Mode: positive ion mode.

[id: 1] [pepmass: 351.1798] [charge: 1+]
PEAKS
	93.070  0.26 C7H9+
	103.006  0.41
	107.086  0.36 C8H11+
	109.065  0.30 C7H9O+
	109.102  0.28 C8H13+
	119.086  0.31 C9H11+
	121.102  0.30
	123.081  0.32
	133.101  0.37
	135.080  0.30
	145.101  0.30
	149.096  0.29
	157.101  0.27 C12H13+ (C7H14O6 lost)
	159.117  0.32 C12H15+ (C7H12O6 lost)
	165.091  0.26 C10H13O2+ (C9H14O4 lost)
	171.117  0.31 C13H15+ (C6H12O6 lost)
	175.112  0.27 C12H15O+ (C7H12O5 lost)
	187.112  0.27 C13H15O+ (C6H12O5 lost)
	188.987  0.33
	190.984  0.57
	199.112  0.28 C14H15O+ (C5H12O5 lost)
	213.127  0.29 C15H17O+ (C4H10O5 lost)
	217.123  0.27 C14H17O2+ (C5H10O4 lost)
	227.143  0.29 C16H19O+ (C3H8O5 lost)
	231.138  0.29 C15H19O2+ (C4H8O4 lost)
	245.153  0.40 C16H21O2+ (C3H6O4 lost)
	255.138  0.29 C17H19O2+ (C2H8O4 lost)
	269.154  0.38 C18H21O2+ (CH6O4 lost)
	273.149  0.42 C17H21O3+ (C2H6O3 lost)
	287.164  0.59 C18H23O3+ (CH2O2 + H2O lost)
	305.138  0.27 C17H21O5+ (C2H6O lost)
	305.175  0.53 C18H25O4+ (CH2O2 lost)
	315.159  0.60 C19H23O4+ (2 H2O lost)
	333.132  0.38
	333.170  0.83 C19H25O5+ (H2O lost)
	351.180  1.00 precursor
Call: Composition C19H27O6+; not identified further. Confidence 0.97. It comes off at 6.5 min.

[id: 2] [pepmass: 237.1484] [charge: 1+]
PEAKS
	81.070  0.04 C6H9+ (C8H12O3 lost)
	93.070  0.05 C7H9+ (C7H12O3 lost)
	99.045  0.05 C5H7O2+ (C9H14O lost)
	105.070  0.04 C8H9+ (C6H12O3 lost)
	107.086  0.06 C8H11+ (C6H10O3 lost)
	109.065  0.06 C7H9O+ (C7H12O2 lost)
	119.086  0.05 C9H11+ (C5H10O3 lost)
	121.065  0.06 C8H9O+ (C6H12O2 lost)
	121.101  0.07
	123.081  0.03
	131.086  0.06 C10H11+ (C4H10O3 lost)
	133.101  0.07
	135.080  0.08
	135.117  0.04 C10H15+ (C4H6O3 lost)
	137.060  0.06 C8H9O2+ (C6H12O lost)
	139.075  0.04 C8H11O2+ (C6H10O lost)
	145.101  0.04
	149.096  0.07
	149.133  0.03 C11H17+ (C3H4O3 lost)
	151.075  0.03 C9H11O2+ (C5H10O lost)
	159.117  0.25 C12H15+ (C2H6O3 lost)
	161.096  0.04
	163.075  0.09 C10H11O2+ (C4H10O lost)
	163.112  0.06 C11H15O+ (C3H6O2 lost)
	167.154  0.03
	173.096  0.03
	173.133  0.06 C13H17+ (CH2O2 + H2O lost)
	177.091  0.19 C11H13O2+ (C3H8O lost)
	177.127  0.12 C12H17O+ (C2H4O2 lost)
	181.086  0.11 C10H13O3+ (C4H8 lost)
	191.107  0.08 C12H15O2+ (C2H6O lost)
	191.143  0.07 C13H19O+ (CH2O2 lost)
	201.128  0.04 C14H17O+ (2 H2O lost)
	219.102  0.07
	219.138  0.18 C14H19O2+ (H2O lost)
	237.148  1.00 precursor
Call: Likely formula C14H20O3 ([M+H]+, ion C14H21O3+). Confidence 0.89. It comes off at 6.6 min.

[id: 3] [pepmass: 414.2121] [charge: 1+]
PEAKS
	83.050  0.18 C5H7O+
	95.086  0.18 C7H11+
	107.086  0.19 C8H11+
	109.065  0.21 C7H9O+
	121.102  0.20
	123.081  0.17
	133.101  0.18
	135.081  0.17
	145.101  0.19
	149.096  0.18
	157.101  0.18 C12H13+
	161.096  0.19
	173.096  0.21
	179.107  0.19 C11H15O2+
	187.111  0.20 C13H15O+
	259.133  0.24
	269.154  0.18 C18H21O2+ (C2H11NO6 lost)
	273.149  0.25 C17H21O3+ (C3H11NO5 lost)
	287.164  0.27 C18H23O3+ (C2H9NO5 lost)
	301.143  0.25 C18H21O4+ (C2H11NO4 lost)
	305.175  0.22 C18H25O4+ (C2H7NO4 lost)
	315.159  0.32 C19H23O4+ (CH9NO4 lost)
	319.154  0.32 C18H23O5+ (C2H9NO3 lost)
	333.133  0.19 C18H21O6+ (C2H11NO2 lost)
	333.170  0.62 C19H25O5+ (CH7NO3 lost)
	337.164  0.23 C18H25O6+ (C2H7NO2 lost)
	343.153  0.19 C20H23O5+ (H9NO3 lost)
	347.149  0.28 C19H23O6+ (CH9NO2 lost)
	351.143  0.30 C18H23O7+ (C2H9NO lost)
	351.180  0.49 C19H27O6+ (CH5NO2 lost)
	361.164  0.63 C20H25O6+ (2 H2O + NH3 lost)
	361.202  0.25
	365.160  0.38 C19H25O7+ (CH7NO lost)
	379.136  0.26
	379.175  1.00 C20H27O7+ (H2O + NH3 lost)
	397.191  0.40
Call: Likely formula C20H28O8 ([M+NH4]+, ion C20H32NO8+). Confidence 0.98. It comes off at 6.6 min.

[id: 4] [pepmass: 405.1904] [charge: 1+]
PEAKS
	93.070  0.10 C7H9+
	95.050  0.10 C6H7O+
	95.086  0.11 C7H11+
	105.070  0.10 C8H9+
	107.086  0.16 C8H11+
	109.065  0.11 C7H9O+
	109.101  0.11 C8H13+
	119.086  0.15 C9H11+
	121.101  0.10
	123.081  0.14
	133.101  0.12
	135.081  0.11
	145.101  0.13
	149.096  0.12
	157.101  0.12 C12H13+
	159.117  0.11 C12H15+
	161.096  0.15
	163.075  0.10 C10H11O2+
	163.112  0.11 C11H15O+
	165.091  0.10 C10H13O2+
	171.116  0.12 C13H15+
	173.096  0.12
	175.112  0.10 C12H15O+
	177.091  0.11 C11H13O2+
	281.154  0.13 C19H21O2+ (C3H8O5 lost)
	299.165  0.11 C19H23O3+ (C3H6O4 lost)
	313.180  0.12 C20H25O3+ (C2H4O4 lost)
	323.164  0.10 C21H23O3+ (CH6O4 lost)
	327.160  0.12 C20H23O4+ (C2H6O3 lost)
	341.175  0.22 C21H25O4+ (CH2O2 + H2O lost)
	345.170  0.11 C20H25O5+ (C2H4O2 lost)
	359.186  0.17 C21H27O5+ (CH2O2 lost)
	369.168  0.17
	387.141  0.11
	387.180  0.34 C22H27O6+ (H2O lost)
	405.190  1.00 precursor
Call: Composition C22H29O7+; not identified further. Confidence 1.00. It comes off at 6.7 min.

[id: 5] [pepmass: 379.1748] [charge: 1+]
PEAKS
	83.050  0.18 C5H7O+
	93.070  0.19 C7H9+
	95.086  0.19 C7H11+
	107.086  0.26 C8H11+
	109.065  0.20 C7H9O+
	119.086  0.21 C9H11+
	121.101  0.19
	123.081  0.22
	133.101  0.27
	135.081  0.26
	145.101  0.21
	149.096  0.20
	157.101  0.22 C12H13+
	161.096  0.19
	173.096  0.21
	177.091  0.19 C11H13O2+
	187.112  0.21 C13H15O+ (C7H12O6 lost)
	213.127  0.19 C15H17O+ (C5H10O6 lost)
	241.122  0.27 C16H17O2+ (C4H10O5 lost)
	255.138  0.27 C17H19O2+ (C3H8O5 lost)
	269.154  0.20 C18H21O2+ (C2H6O5 lost)
	273.148  0.26 C17H21O3+ (C3H6O4 lost)
	283.133  0.21 C18H19O3+ (C2H8O4 lost)
	287.164  0.23 C18H23O3+ (C2H4O4 lost)
	297.149  0.30 C19H21O3+ (CH6O4 lost)
	301.143  0.26 C18H21O4+ (C2H6O3 lost)
	315.159  0.46 C19H23O4+ (CH2O2 + H2O lost)
	319.155  0.19 C18H23O5+ (C2H4O2 lost)
	333.170  0.31 C19H25O5+ (CH2O2 lost)
	343.154  0.35 C20H23O5+ (2 H2O lost)
	343.191  0.25
	344.156  0.21
	361.164  0.58 C20H25O6+ (H2O lost)
	361.202  0.24
	362.164  0.23
	379.174  1.00 precursor
Call: Composition C20H27O7+; not identified further. Confidence 1.00. It comes off at 6.7 min.

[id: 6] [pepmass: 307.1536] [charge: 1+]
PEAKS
	81.070  0.22 C6H9+
	83.050  0.21 C5H7O+
	93.070  0.17 C7H9+
	95.086  0.17 C7H11+
	105.070  0.17 C8H9+
	107.086  0.24 C8H11+
	109.065  0.25 C7H9O+ (C10H14O4 lost)
	119.086  0.18 C9H11+ (C8H12O5 lost)
	121.101  0.18
	123.081  0.21
	133.101  0.19
	135.080  0.20
	145.101  0.23
	151.075  0.24 C9H11O2+ (C8H12O3 lost)
	159.081  0.18 C11H11O+ (C6H12O4 lost)
	159.117  0.26 C12H15+ (C5H8O5 lost)
	161.096  0.17
	173.096  0.27
	173.132  0.21 C13H17+ (C4H6O5 lost)
	177.091  0.19 C11H13O2+ (C6H10O3 lost)
	187.112  0.27 C13H15O+ (C4H8O4 lost)
	189.127  0.17 C13H17O+ (C4H6O4 lost)
	191.107  0.17 C12H15O2+ (C5H8O3 lost)
	201.127  0.39 C14H17O+ (C3H6O4 lost)
	205.122  0.18 C13H17O2+ (C4H6O3 lost)
	215.143  0.19 C15H19O+ (C2H4O4 lost)
	219.138  0.24 C14H19O2+ (C3H4O3 lost)
	229.122  0.37 C15H17O2+ (C2H6O3 lost)
	243.138  0.43 C16H19O2+ (CH2O2 + H2O lost)
	247.132  0.38 C15H19O3+ (C2H4O2 lost)
	261.149  0.49 C16H21O3+ (CH2O2 lost)
	271.133  0.29 C17H19O3+ (2 H2O lost)
	271.169  0.23
	289.143  0.66 C17H21O4+ (H2O lost)
	289.180  0.35
	307.153  1.00 precursor
Call: Composition C17H23O5+; not identified further. Confidence 1.00. It comes off at 6.7 min.

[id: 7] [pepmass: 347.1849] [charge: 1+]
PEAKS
	95.086  0.16 C7H11+
	107.086  0.19 C8H11+
	109.065  0.16 C7H9O+
	111.044  0.20 C6H7O2+
	119.086  0.23 C9H11+
	123.081  0.16
	133.101  0.18
	135.081  0.19
	145.101  0.20
	157.101  0.18 C12H13+ (C8H14O5 lost)
	161.096  0.17
	163.075  0.17 C10H11O2+ (C10H16O3 lost)
	171.117  0.17 C13H15+ (C7H12O5 lost)
	173.096  0.17
	199.112  0.17 C14H15O+ (C6H12O4 lost)
	213.127  0.21 C15H17O+ (C5H10O4 lost)
	227.106  0.19 C15H15O2+ (C5H12O3 lost)
	227.142  0.21
	229.122  0.16 C15H17O2+ (C5H10O3 lost)
	241.122  0.25 C16H17O2+ (C4H10O3 lost)
	241.159  0.17 C17H21O+ (C3H6O4 lost)
	255.137  0.20
	255.174  0.18 C18H23O+ (C2H4O4 lost)
	265.159  0.16 C19H21O+ (CH6O4 lost)
	269.119  0.18
	269.154  0.31 C18H21O2+ (C2H6O3 lost)
	283.134  0.22 C18H19O3+ (C2H8O2 lost)
	283.169  0.39 C19H23O2+ (CH2O2 + H2O lost)
	287.129  0.16 C17H19O4+ (C3H8O lost)
	287.165  0.20 C18H23O3+ (C2H4O2 lost)
	301.144  0.26 C18H21O4+ (C2H6O lost)
	301.180  0.34 C19H25O3+ (CH2O2 lost)
	311.164  0.31 C20H23O3+ (2 H2O lost)
	329.139  0.39
	329.176  0.73 C20H25O4+ (H2O lost)
	347.186  1.00 precursor
Call: Composition C20H27O5+; not identified further. Confidence 1.00. It comes off at 6.8 min.

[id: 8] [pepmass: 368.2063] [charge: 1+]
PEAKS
	107.086  0.11 C8H11+
	119.086  0.12 C9H11+
	145.101  0.12
	157.101  0.12 C12H13+
	159.117  0.11 C12H15+
	161.096  0.11
	171.116  0.15 C13H15+ (C6H15NO6 lost)
	185.132  0.12 C14H17+ (C5H13NO6 lost)
	213.127  0.12
	217.123  0.14 C14H17O2+ (C5H13NO4 lost)
	227.143  0.12 C16H19O+ (C3H11NO5 lost)
	229.123  0.11
	231.137  0.14 C15H19O2+ (C4H11NO4 lost)
	241.158  0.14 C17H21O+ (C2H9NO5 lost)
	245.117  0.14
	245.153  0.20 C16H21O2+ (C3H9NO4 lost)
	255.137  0.14 C17H19O2+ (C2H11NO4 lost)
	259.133  0.14 C16H19O3+ (C3H11NO3 lost)
	259.169  0.20 C17H23O2+ (C2H7NO4 lost)
	269.154  0.22 C18H21O2+ (CH9NO4 lost)
	273.149  0.19 C17H21O3+ (C2H9NO3 lost)
	287.128  0.15 C17H19O4+ (C2H11NO2 lost)
	287.164  0.50 C18H23O3+ (CH7NO3 lost)
	291.159  0.18 C17H23O4+ (C2H7NO2 lost)
	297.149  0.13 C19H21O3+ (H9NO3 lost)
	305.139  0.23 C17H21O5+ (C2H9NO lost)
	305.175  0.46 C18H25O4+ (CH5NO2 lost)
	315.159  0.47 C19H23O4+ (2 H2O + NH3 lost)
	315.196  0.14
	319.155  0.12 C18H23O5+ (CH7NO lost)
	333.133  0.31
	333.170  1.00 C19H25O5+ (H2O + NH3 lost)
	333.206  0.14
	351.143  0.34
	351.180  0.66 C19H27O6+ (NH3 lost)
	368.209  0.14 precursor
Call: Likely formula C19H26O6 ([M+NH4]+, ion C19H30NO6+). Confidence 0.98. It comes off at 6.8 min.

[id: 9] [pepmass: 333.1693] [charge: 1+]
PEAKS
	95.086  0.15 C7H11+
	107.086  0.18 C8H11+
	109.065  0.14 C7H9O+
	119.086  0.14 C9H11+
	123.081  0.14
	133.101  0.14
	135.081  0.15
	145.101  0.16
	149.096  0.16
	157.101  0.19 C12H13+ (C7H12O5 lost)
	159.117  0.15 C12H15+ (C7H10O5 lost)
	161.096  0.14
	171.117  0.19 C13H15+ (C6H10O5 lost)
	173.096  0.17
	175.111  0.17 C12H15O+ (C7H10O4 lost)
	187.112  0.16 C13H15O+ (C6H10O4 lost)
	189.091  0.14 C12H13O2+ (C7H12O3 lost)
	199.112  0.15 C14H15O+ (C5H10O4 lost)
	199.149  0.15
	213.127  0.16 C15H17O+ (C4H8O4 lost)
	227.107  0.16 C15H15O2+ (C4H10O3 lost)
	227.143  0.26 C16H19O+ (C3H6O4 lost)
	241.121  0.14 C16H17O2+ (C3H8O3 lost)
	241.158  0.17 C17H21O+ (C2H4O4 lost)
	245.154  0.15 C16H21O2+ (C3H4O3 lost)
	255.138  0.26 C17H19O2+ (C2H6O3 lost)
	269.118  0.14 C17H17O3+ (C2H8O2 lost)
	269.154  0.32 C18H21O2+ (CH2O2 + H2O lost)
	273.148  0.24 C17H21O3+ (C2H4O2 lost)
	287.129  0.15 C17H19O4+ (C2H6O lost)
	287.164  0.38 C18H23O3+ (CH2O2 lost)
	297.148  0.22 C19H21O3+ (2 H2O lost)
	315.123  0.23
	315.159  0.56 C19H23O4+ (H2O lost)
	315.196  0.19
	333.169  1.00 precursor
Call: Composition C19H25O5+; not identified further. Confidence 1.00. It comes off at 6.8 min.

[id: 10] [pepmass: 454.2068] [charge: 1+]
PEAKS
	95.086  0.21 C7H11+
	107.086  0.25 C8H11+
	109.065  0.22 C7H9O+
	109.102  0.18 C8H13+
	119.086  0.21 C9H11+
	121.102  0.23
	123.080  0.27
	135.080  0.19
	145.101  0.18
	161.096  0.19
	165.091  0.17 C10H13O2+
	177.091  0.19 C11H13O2+
	191.107  0.17 C12H15O2+
	201.127  0.18 C14H17O+
	217.122  0.18 C14H17O2+
	285.149  0.18 C18H21O3+ (C4H11NO6 lost)
	299.165  0.19 C19H23O3+ (C3H9NO6 lost)
	327.159  0.24 C20H23O4+ (C2H9NO5 lost)
	331.154  0.21 C19H23O5+ (C3H9NO4 lost)
	341.141  0.18
	341.175  0.21 C21H25O4+ (CH7NO5 lost)
	345.170  0.26 C20H25O5+ (C2H7NO4 lost)
	355.190  0.29
	359.148  0.31 C20H23O6+ (C2H9NO3 lost)
	373.164  0.52 C21H25O6+ (CH7NO3 lost)
	373.202  0.30
	377.156  0.22
	383.186  0.21
	391.172  0.55
	391.214  0.20
	401.157  0.48
	401.198  0.49
	405.149  0.20
	419.170  1.00 C22H27O8+ (H2O + NH3 lost)
	419.211  0.47
	437.176  0.58
Call: Likely formula C22H28O9 ([M+NH4]+, ion C22H32NO9+). Confidence 0.97. It comes off at 6.8 min.

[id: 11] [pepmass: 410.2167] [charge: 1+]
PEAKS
	107.086  0.17 C8H11+
	121.102  0.16
	135.080  0.16
	149.096  0.16
	159.117  0.15 C12H15+
	161.096  0.15
	171.116  0.16 C13H15+
	200.070  0.16 C12H10NO2+
	241.122  0.16
	243.138  0.14 C16H19O2+ (C5H13NO5 lost)
	255.138  0.18
	269.154  0.22 C18H21O2+ (C3H11NO5 lost)
	283.133  0.15 C18H19O3+ (C3H13NO4 lost)
	283.169  0.18 C19H23O2+ (C2H9NO5 lost)
	287.128  0.15
	287.164  0.21 C18H23O3+ (C3H9NO4 lost)
	297.148  0.19 C19H21O3+ (C2H11NO4 lost)
	301.144  0.19 C18H21O4+ (C3H11NO3 lost)
	301.180  0.17 C19H25O3+ (C2H7NO4 lost)
	311.164  0.31 C20H23O3+ (CH9NO4 lost)
	315.123  0.18 C18H19O5+ (C3H13NO2 lost)
	315.159  0.26 C19H23O4+ (C2H9NO3 lost)
	329.138  0.20 C19H21O5+ (C2H11NO2 lost)
	329.175  0.59 C20H25O4+ (CH7NO3 lost)
	333.170  0.19 C19H25O5+ (C2H7NO2 lost)
	339.159  0.17 C21H23O4+ (H9NO3 lost)
	343.154  0.16 C20H23O5+ (CH9NO2 lost)
	347.148  0.39 C19H23O6+ (C2H9NO lost)
	347.186  0.55 C20H27O5+ (CH5NO2 lost)
	357.170  0.55 C21H25O5+ (2 H2O + NH3 lost)
	357.207  0.19
	361.167  0.24
	375.142  0.49
	375.181  1.00 C21H27O6+ (H2O + NH3 lost)
	393.153  0.43
	393.191  0.74 C21H29O7+ (NH3 lost)
Call: Likely formula C21H28O7 ([M+NH4]+, ion C21H32NO7+). Confidence 0.97. It comes off at 6.8 min.

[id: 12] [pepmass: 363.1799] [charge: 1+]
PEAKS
	93.070  0.13 C7H9+
	95.086  0.15 C7H11+
	105.070  0.14 C8H9+
	107.086  0.18 C8H11+
	109.065  0.16 C7H9O+
	119.086  0.18 C9H11+
	121.065  0.13 C8H9O+
	121.101  0.14
	123.080  0.19
	135.081  0.17
	145.101  0.16
	149.096  0.16
	159.117  0.16 C12H15+
	161.096  0.17
	171.117  0.14 C13H15+ (C7H12O6 lost)
	173.096  0.15
	175.112  0.16 C12H15O+ (C8H12O5 lost)
	187.112  0.15 C13H15O+ (C7H12O5 lost)
	197.133  0.14 C15H17+ (C5H10O6 lost)
	211.112  0.13 C15H15O+ (C5H12O5 lost)
	215.106  0.14 C14H15O2+ (C6H12O4 lost)
	229.122  0.17 C15H17O2+ (C5H10O4 lost)
	239.144  0.14 C17H19O+ (C3H8O5 lost)
	243.138  0.18 C16H19O2+ (C4H8O4 lost)
	253.158  0.14 C18H21O+ (C2H6O5 lost)
	257.153  0.21 C17H21O2+ (C3H6O4 lost)
	271.169  0.22 C18H23O2+ (C2H4O4 lost)
	281.154  0.21 C19H21O2+ (CH6O4 lost)
	285.149  0.26 C18H21O3+ (C2H6O3 lost)
	299.164  0.44 C19H23O3+ (CH2O2 + H2O lost)
	303.159  0.21 C18H23O4+ (C2H4O2 lost)
	317.175  0.31 C19H25O4+ (CH2O2 lost)
	327.159  0.41 C20H23O4+ (2 H2O lost)
	345.133  0.14
	345.170  0.57 C20H25O5+ (H2O lost)
	363.180  1.00 precursor
Call: Composition C20H27O6+; not identified further. Confidence 1.00. It comes off at 6.9 min.

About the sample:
Source given for the study: environmental samples
Instrument: Q Exactive
Preparation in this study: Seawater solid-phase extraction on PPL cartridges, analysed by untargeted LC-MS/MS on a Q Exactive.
Extract: PPL solid-phase extraction
Material: coastal sea water DOM
Study: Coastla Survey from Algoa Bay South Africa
